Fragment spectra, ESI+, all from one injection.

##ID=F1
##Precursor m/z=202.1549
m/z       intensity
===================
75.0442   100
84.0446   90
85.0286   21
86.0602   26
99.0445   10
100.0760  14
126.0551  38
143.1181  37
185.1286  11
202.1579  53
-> Not annotated. Retention 1.1 min.

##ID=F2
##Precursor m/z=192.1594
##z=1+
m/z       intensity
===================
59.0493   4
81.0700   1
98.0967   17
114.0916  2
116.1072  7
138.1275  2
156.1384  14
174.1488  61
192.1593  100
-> C9H21NO3, seen as [M+H]+. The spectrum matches Triisopropanolamine, CC(O)CN(CC(C)O)CC(C)O (MSI level 2). Retention 1.1 min.
Annotated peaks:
- 192.1593 = precursor
- 174.1488 = C9H20NO2+ (H2O lost)
- 156.1384 = C9H18NO+ (2 H2O lost)
- 138.1275 = C9H16N+ (3 H2O lost)
- 116.1072 = C6H14NO+ (C3H8O2 lost)
- 114.0916 = C6H12NO+ (C3H10O2 lost)
- 98.0967 = C6H12N+ (C3H10O3 lost)
- 81.0700 = C6H9+
- 59.0493 = C3H7O+

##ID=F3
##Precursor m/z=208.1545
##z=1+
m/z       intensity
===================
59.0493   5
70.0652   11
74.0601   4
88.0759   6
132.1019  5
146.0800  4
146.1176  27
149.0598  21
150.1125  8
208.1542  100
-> Ion formula C9H22NO4+; adduct and structure open. Retention 1.2 min.
Annotated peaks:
- 208.1542 = precursor
- 150.1125 = C6H16NO3+ (C3H6O lost)
- 146.1176 = C7H16NO2+ (C2H6O2 lost)
- 132.1019 = C6H14NO2+ (C3H8O2 lost)
- 88.0759 = C4H10NO+
- 74.0601 = C3H8NO+
- 70.0652 = C4H8N+
- 59.0493 = C3H7O+

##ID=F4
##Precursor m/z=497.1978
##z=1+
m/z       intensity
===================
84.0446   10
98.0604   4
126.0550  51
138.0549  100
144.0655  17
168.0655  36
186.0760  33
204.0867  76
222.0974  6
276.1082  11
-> Neutral formula C19H32N2O13 ([M+H]+); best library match (NAG)(NAM)-None, SMILES O=C(O)C(C)OC1C(NC(C)=O)C(O)OC(CO)C1OC1OC(CO)C(O)C(O)C1NC(C)=O. Belongs to Organooxygen compounds. Retention 1.2 min.
Annotated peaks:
- 276.1082 = C11H18NO7+
- 204.0867 = C8H14NO5+ HexNAc oxonium
- 186.0760 = C8H12NO4+
- 168.0655 = C8H10NO3+
- 144.0655 = C6H10NO3+
- 138.0549 = C7H8NO2+
- 126.0550 = C6H8NO2+
- 98.0604 = C5H8NO+
- 84.0446 = C4H6NO+

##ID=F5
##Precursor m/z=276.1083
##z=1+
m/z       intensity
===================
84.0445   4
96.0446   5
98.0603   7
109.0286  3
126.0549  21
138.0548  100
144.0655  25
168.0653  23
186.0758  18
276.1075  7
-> Ion formula C11H18NO7+; adduct and structure open. Likely class: Organooxygen compounds. Retention 1.2 min.
Annotated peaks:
- 276.1075 = precursor
- 186.0758 = C8H12NO4+ (C3H6O3 lost)
- 168.0653 = C8H10NO3+
- 144.0655 = C6H10NO3+
- 138.0548 = C7H8NO2+
- 126.0549 = C6H8NO2+
- 98.0603 = C5H8NO+
- 96.0446 = C5H6NO+
- 84.0445 = C4H6NO+

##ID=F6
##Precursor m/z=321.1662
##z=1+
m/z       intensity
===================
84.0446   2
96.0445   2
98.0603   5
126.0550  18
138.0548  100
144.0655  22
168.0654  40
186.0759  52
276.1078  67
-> Ion formula C13H25N2O7+; adduct and structure open. Likely class: Organooxygen compounds. Retention 1.3 min.
Annotated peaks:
- 276.1078 = C11H18NO7+ (C2H7N lost)
- 186.0759 = C8H12NO4+
- 168.0654 = C8H10NO3+
- 144.0655 = C6H10NO3+
- 138.0548 = C7H8NO2+
- 126.0550 = C6H8NO2+
- 98.0603 = C5H8NO+

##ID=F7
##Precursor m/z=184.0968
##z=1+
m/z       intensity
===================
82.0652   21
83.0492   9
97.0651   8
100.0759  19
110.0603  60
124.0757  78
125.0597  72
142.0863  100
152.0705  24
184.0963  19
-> Ion formula C9H14NO3+; adduct and structure open. Retention 1.3 min.
Annotated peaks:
- 184.0963 = precursor
- 152.0705 = C8H10NO2+ (CH4O lost)
- 142.0863 = C7H12NO2+ (C2H2O lost)
- 125.0597 = C7H9O2+ (C2H5NO lost)
- 124.0757 = C7H10NO+ (C2H4O2 lost)
- 110.0603 = C6H8NO+ (C3H6O2 lost)
- 100.0759 = C5H10NO+ (C4H4O2 lost)
- 97.0651 = C6H9O+ (C3H5NO2 lost)
- 83.0492 = C5H7O+
- 82.0652 = C5H8N+

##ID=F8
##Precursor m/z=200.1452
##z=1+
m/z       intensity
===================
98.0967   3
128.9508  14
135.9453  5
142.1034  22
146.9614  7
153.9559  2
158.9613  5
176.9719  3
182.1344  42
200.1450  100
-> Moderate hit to Triisopropanolamine borate, CC1CN2CC(C)OB(O1)OC(C)C2; C9H18BNO3 as [M+H]+. The formula is firmer than the structure. Retention 1.3 min.

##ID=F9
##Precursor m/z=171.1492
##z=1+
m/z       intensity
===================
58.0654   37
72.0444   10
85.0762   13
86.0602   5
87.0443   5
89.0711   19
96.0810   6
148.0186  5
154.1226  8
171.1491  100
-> Likely formula C9H18N2O ([M+H]+, ion C9H19N2O+). Retention 1.3 min.
Chance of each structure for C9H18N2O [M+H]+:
- CC1(C)CC(=NO)CC(C)(C)N1: 0.10
- none of these: 0.90
Annotated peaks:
- 171.1491 = precursor
- 154.1226 = C9H16NO+ (NH3 lost)
- 96.0810 = C6H10N+ (C3H9NO lost)
- 89.0711 = C3H9N2O+ (C6H10 lost)
- 86.0602 = C4H8NO+ (C5H11N lost)
- 85.0762 = C4H9N2+ (C5H10O lost)
- 72.0444 = C3H6NO+ (C6H13N lost)
- 58.0654 = C3H8N+

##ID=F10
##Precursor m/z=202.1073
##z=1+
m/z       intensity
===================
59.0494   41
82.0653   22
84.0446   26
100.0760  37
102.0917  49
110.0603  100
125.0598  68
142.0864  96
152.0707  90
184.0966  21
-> Ion formula C9H16NO4+; adduct and structure open. Retention 1.3 min.
Annotated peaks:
- 184.0966 = C9H14NO3+ (H2O lost)
- 152.0707 = C8H10NO2+ (CH6O2 lost)
- 142.0864 = C7H12NO2+ (C2H4O2 lost)
- 125.0598 = C7H9O2+ (C2H7NO2 lost)
- 110.0603 = C6H8NO+ (C3H8O3 lost)
- 102.0917 = C5H12NO+
- 100.0760 = C5H10NO+
- 84.0446 = C4H6NO+
- 82.0653 = C5H8N+
- 59.0494 = C3H7O+

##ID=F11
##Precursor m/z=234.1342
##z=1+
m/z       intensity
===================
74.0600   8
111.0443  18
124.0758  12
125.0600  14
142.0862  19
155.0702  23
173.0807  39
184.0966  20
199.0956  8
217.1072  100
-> Ion formula C10H20NO5+; adduct and structure open. Retention 1.5 min.
Annotated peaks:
- 217.1072 = C10H17O5+ (NH3 lost)
- 199.0956 = C10H15O4+ (H2O + NH3 lost)
- 184.0966 = C9H14NO3+ (CH6O2 lost)
- 173.0807 = C8H13O4+ (C2H7NO lost)
- 155.0702 = C8H11O3+ (C2H9NO2 lost)
- 142.0862 = C7H12NO2+ (C3H8O3 lost)
- 125.0600 = C7H9O2+
- 124.0758 = C7H10NO+
- 111.0443 = C6H7O2+
- 74.0600 = C3H8NO+

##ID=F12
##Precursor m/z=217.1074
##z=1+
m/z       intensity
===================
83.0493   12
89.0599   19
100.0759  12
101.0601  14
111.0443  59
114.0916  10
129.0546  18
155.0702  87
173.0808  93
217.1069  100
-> Ion formula C10H17O5+; adduct and structure open. May be an in-source fragment of F11. Retention 1.5 min.
Annotated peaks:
- 217.1069 = precursor
- 173.0808 = C8H13O4+ (C2H4O lost)
- 155.0702 = C8H11O3+ (C2H6O2 lost)
- 129.0546 = C6H9O3+ (C4H8O2 lost)
- 111.0443 = C6H7O2+
- 101.0601 = C5H9O2+
- 89.0599 = C4H9O2+
- 83.0493 = C5H7O+

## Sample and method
Source given for the study: Cyanobacteria
Mass spectrometer: Q Exactive
Study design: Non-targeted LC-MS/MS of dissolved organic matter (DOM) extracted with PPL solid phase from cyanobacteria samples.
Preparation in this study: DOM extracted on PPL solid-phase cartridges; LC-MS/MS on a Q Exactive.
Material: dissolved organic matter PPL extract
Extract: PPL solid phase extraction
Study: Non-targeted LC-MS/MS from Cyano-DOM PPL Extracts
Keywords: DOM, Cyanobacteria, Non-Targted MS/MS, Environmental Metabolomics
